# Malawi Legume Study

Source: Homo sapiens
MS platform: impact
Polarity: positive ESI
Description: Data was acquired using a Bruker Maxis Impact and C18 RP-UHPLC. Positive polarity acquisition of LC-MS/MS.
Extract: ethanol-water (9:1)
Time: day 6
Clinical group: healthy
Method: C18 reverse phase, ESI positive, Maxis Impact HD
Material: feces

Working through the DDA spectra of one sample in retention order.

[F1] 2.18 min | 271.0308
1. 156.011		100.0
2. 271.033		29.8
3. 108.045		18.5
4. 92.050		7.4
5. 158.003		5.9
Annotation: Level 3: C9H10N4O2S2 | [M+H]+ | sulfamethizole or isomer | Nc1ccc(S(=O)(=O)Nc2nnc(C)s2)cc1. Belongs to Benzene and substituted derivatives.
Assigned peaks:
92.050 C6H6N+
108.045 C6H6NO+
156.011 C6H6NO2S+
158.003 C4H4N3O2S+
271.033 C9H11N4O2S2+ (precursor)

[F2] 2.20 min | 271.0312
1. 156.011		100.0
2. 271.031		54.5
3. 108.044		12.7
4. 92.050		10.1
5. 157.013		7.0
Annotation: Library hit: sulfamethizole; C9H10N4O2S2; [M+H]+; Cc1nnc(NS(=O)(=O)c2ccc(N)cc2)s1.
Assigned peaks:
92.050 C6H6N+ (*c1ccc(N)cc1)
108.044 C6H6NO+
156.011 C6H6NO2S+ (*S(=O)(=O)c1ccc(N)cc1)
271.031 C9H11N4O2S2+ (precursor)

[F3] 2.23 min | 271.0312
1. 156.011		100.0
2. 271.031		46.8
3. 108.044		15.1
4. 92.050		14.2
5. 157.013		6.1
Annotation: C9H10N4O2S2, seen as [M+H]+. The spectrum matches sulfamethizole, Cc1nnc(NS(=O)(=O)c2ccc(N)cc2)s1 (MSI level 2). Compound class: Benzenoids > Benzene and substituted derivatives.
Assigned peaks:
92.050 C6H6N+ (*c1ccc(N)cc1)
108.044 C6H6NO+
156.011 C6H6NO2S+ (*S(=O)(=O)c1ccc(N)cc1)
271.031 C9H11N4O2S2+ (precursor)

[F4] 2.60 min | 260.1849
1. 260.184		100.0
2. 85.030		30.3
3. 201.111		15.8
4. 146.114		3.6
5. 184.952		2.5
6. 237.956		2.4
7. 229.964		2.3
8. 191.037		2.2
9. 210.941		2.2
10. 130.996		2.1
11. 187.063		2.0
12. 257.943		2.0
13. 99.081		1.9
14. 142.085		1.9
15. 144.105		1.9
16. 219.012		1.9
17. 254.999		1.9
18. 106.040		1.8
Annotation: Composition C13H26NO4+; not identified further.
Assigned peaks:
85.030 C4H5O2+
99.081 C6H11O+
142.085 C7H12NO2+
201.111 C10H17O4+
260.184 C13H26NO4+ (precursor)

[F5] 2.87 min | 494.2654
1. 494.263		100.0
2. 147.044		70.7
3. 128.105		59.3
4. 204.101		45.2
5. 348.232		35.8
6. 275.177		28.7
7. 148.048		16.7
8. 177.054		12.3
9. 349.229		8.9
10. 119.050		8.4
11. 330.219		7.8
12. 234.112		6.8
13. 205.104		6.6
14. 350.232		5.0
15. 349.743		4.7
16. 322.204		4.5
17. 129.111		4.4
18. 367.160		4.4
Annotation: Ion C28H36N3O5+, likely [M+H]+ of C28H35N3O5; structure open.
Assigned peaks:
119.050 C8H7O+
147.044 C9H7O2+
177.054 C10H9O3+
204.101 C12H14NO2+
234.112 C13H16NO3+
275.177 C16H23N2O2+
348.232 C24H30NO+
349.229 C23H29N2O+
350.232 C20H32NO4+
494.263 C28H36N3O5+ (precursor)

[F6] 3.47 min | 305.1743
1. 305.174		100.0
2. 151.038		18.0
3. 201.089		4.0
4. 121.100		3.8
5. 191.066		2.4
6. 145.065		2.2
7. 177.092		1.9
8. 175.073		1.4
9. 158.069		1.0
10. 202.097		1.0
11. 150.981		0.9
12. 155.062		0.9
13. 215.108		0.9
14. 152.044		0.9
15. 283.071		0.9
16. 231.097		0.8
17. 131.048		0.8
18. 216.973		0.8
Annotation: Ion C18H25O4+, likely [M+H]+ of C18H24O4; structure open. Likely class: Prenol lipids.
Assigned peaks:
121.100 C9H13+
131.048 C9H7O+
145.065 C10H9O+
151.038 C8H7O3+
177.092 C11H13O2+
215.108 C14H15O2+
305.174 C18H25O4+ (precursor)
Possible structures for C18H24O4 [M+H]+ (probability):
COc1cc2c(cc1O)C1(C)CCC(O)C(C)(C)C1CC2=O: 0.30
COc1cc2c(cc1O)C(=O)CC1C2(C)CCC(O)C1(C)C (in silico): 0.03
other: 0.67

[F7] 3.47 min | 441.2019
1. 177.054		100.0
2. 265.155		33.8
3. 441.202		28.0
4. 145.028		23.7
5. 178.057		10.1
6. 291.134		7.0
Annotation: [M+H]+ of Diferuloyl putrescine (C24H28N2O6); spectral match. COc1cc(C=CC(=O)NCCCCNC(=O)C=Cc2ccc(O)c(OC)c2)ccc1O. Class: Benzenoids / Phenols.
Assigned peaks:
145.028 C9H5O2+
177.054 C10H9O3+ feruloyl acylium
265.155 C14H21N2O3+ (*NCCCCNC(=O)C=Cc1ccc(O)c(OC)c1)
291.134 C15H19N2O4+ (*C(=O)NCCCCNC(=O)C=Cc1ccc(O)c(OC)c1)
441.202 C24H29N2O6+ (precursor)

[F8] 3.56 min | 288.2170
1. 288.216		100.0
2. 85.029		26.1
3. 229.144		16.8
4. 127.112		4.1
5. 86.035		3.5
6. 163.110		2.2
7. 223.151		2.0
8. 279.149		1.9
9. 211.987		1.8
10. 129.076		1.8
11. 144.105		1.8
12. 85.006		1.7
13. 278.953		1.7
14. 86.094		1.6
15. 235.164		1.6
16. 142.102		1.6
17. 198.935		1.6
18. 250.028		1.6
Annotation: Composition C15H30NO4+; not identified further. Likely class: Fatty Acyls.
Assigned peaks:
85.029 C4H5O2+
127.112 C8H15O+
229.144 C12H21O4+
288.216 C15H30NO4+ (precursor)

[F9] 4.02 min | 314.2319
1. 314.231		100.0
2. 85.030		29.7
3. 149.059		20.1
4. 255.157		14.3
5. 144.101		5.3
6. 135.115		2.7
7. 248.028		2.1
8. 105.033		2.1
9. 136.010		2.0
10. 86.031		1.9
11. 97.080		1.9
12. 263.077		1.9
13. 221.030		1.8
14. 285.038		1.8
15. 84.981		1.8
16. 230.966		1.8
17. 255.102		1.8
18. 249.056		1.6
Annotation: Lipid: CAR 10:1 (C17H31NO4, [M+H]+). The chain is known only by its carbons and double bonds.
Assigned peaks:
85.030 C4H5O2+
105.033 C7H5O+
144.101 C7H14NO2+
149.059 C9H9O2+
314.231 C17H32NO4+ (precursor)

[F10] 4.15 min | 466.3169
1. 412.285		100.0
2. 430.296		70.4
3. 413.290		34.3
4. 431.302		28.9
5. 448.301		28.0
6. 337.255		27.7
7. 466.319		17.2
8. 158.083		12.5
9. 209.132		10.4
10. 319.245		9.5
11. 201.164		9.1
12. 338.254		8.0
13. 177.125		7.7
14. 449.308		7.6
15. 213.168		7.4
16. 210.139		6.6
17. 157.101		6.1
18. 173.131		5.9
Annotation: Formula C26H43NO6, ion [M+H]+. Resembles glycocholic acid (CC12CCC(O)CC1CC(O)C1C2CC(O)C2(C)C(C(C)CCC(=O)NCC(=O)O)CCC12) but not peak for peak; possibly an isomer.
Assigned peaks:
157.101 C12H13+
173.131 C13H17+
201.164 C15H21+
209.132 C16H17+
337.255 C24H33O+
338.254 C16H36NO6+
412.285 C26H38NO3+
430.296 C26H40NO4+
466.319 C26H44NO6+ (precursor)

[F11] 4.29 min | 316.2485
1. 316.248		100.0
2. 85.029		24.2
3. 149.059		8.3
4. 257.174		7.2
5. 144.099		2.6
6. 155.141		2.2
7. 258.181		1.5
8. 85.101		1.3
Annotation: Composition C17H34NO4+; not identified further. Likely class: Fatty Acyls.
Assigned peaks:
85.029 C4H5O2+
85.101 C6H13+
149.059 C9H9O2+
257.174 C14H25O4+
316.248 C17H34NO4+ (precursor)

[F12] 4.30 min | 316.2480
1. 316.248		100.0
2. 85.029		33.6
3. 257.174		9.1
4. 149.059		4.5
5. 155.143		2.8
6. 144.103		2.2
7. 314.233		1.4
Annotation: Lipid: CAR 10:0 (C17H33NO4, [M+H]+).
Assigned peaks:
85.029 C4H5O2+
149.059 C9H9O2+
155.143 C10H19O+
257.174 C14H25O4+
316.248 C17H34NO4+ (precursor)

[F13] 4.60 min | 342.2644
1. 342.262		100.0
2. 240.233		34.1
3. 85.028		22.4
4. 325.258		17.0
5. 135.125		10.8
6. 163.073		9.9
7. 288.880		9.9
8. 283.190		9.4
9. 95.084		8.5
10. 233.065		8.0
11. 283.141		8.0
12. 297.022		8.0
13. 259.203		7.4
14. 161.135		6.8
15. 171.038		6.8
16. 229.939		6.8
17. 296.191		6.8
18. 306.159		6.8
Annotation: acylcarnitine; CAR 12:1; C19H35NO4; [M+H]+.
Assigned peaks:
85.028 C4H5O2+
240.233 C15H30NO+
283.190 C16H27O4+
342.262 C19H36NO4+ (precursor)

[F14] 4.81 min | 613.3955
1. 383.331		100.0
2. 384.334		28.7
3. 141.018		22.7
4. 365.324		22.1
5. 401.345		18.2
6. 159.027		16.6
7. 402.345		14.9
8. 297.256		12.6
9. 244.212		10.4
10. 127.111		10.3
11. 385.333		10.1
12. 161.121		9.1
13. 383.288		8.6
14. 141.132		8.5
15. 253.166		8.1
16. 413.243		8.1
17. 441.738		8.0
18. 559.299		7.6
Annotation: Composition C33H57O10+; not identified further.
Assigned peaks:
127.111 C8H15O+
141.018 C6H5O4+
253.166 C11H25O6+
297.256 C22H33+
383.331 C27H43O+
Possible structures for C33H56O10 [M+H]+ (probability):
cholestane-3,7,12,25-tetrol-3-glucuronide, CC(CCCC(C)(C)O)C1CCC2C3C(O)CC4CC(OC5OC(C(=O)O)C(O)C(O)C5O)CCC4(C)C3CC(O)C12C: 0.19
other: 0.81

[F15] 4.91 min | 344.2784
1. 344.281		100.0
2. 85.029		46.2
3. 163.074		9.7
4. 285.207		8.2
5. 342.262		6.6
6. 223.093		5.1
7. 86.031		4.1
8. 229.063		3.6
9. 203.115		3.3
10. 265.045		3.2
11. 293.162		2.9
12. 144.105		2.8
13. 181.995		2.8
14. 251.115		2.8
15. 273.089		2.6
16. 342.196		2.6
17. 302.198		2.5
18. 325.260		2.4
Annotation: Composition C19H38NO4+; not identified further.
Assigned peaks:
85.029 C4H5O2+
285.207 C16H29O4+
344.281 C19H38NO4+ (precursor)

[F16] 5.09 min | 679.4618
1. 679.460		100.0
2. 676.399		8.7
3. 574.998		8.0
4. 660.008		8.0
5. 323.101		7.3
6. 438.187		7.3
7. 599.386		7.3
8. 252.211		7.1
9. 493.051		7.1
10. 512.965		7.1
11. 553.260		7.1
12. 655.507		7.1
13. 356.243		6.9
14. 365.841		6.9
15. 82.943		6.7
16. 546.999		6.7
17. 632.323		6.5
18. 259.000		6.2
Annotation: Unassigned.

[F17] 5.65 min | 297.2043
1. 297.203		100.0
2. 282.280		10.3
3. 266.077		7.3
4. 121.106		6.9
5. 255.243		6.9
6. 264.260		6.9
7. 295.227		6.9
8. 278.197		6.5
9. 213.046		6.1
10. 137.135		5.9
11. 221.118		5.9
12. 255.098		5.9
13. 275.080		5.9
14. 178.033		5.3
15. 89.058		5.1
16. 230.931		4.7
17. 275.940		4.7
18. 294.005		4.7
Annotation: Unknown.

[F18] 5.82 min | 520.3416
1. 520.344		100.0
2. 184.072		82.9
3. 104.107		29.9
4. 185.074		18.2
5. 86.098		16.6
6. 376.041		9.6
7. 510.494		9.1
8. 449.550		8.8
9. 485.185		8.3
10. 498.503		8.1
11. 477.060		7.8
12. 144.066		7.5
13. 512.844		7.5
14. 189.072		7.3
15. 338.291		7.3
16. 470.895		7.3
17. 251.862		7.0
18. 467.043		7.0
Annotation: LPC 18:2, C26H50NO7P, [M+H]+; lysophosphatidylcholine by its class-specific fragments. Double-bond position and branching are not determined.
Assigned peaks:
104.107 C5H14NO+
144.066 C6H10NO3+
520.344 C26H51NO7P+ (precursor)

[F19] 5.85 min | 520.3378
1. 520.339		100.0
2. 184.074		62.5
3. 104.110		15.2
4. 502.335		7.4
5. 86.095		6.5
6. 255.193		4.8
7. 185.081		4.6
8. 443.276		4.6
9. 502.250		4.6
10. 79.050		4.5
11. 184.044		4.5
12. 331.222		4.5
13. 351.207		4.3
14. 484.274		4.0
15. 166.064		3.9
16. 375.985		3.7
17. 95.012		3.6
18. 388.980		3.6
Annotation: Ion C26H51NO7P+, likely [M+H]+ of C26H50NO7P; structure open. Likely class: Glycerophospholipids.
Assigned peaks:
95.012 C5H3O2+
166.064 C12H8N+
520.339 C26H51NO7P+ (precursor)

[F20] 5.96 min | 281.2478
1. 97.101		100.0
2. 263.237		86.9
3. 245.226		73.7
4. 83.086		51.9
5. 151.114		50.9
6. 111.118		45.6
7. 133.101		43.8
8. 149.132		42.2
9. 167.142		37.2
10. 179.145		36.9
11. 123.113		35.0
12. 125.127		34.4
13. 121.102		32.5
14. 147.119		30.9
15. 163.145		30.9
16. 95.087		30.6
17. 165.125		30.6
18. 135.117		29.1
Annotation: Composition C18H33O2+; not identified further. Likely class: Fatty Acyls.
Assigned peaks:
83.086 C6H11+
97.101 C7H13+
111.118 C8H15+
121.102 C9H13+
133.101 C10H13+
135.117 C10H15+
149.132 C11H17+
167.142 C11H19O+
245.226 C18H29+
263.237 C18H31O+
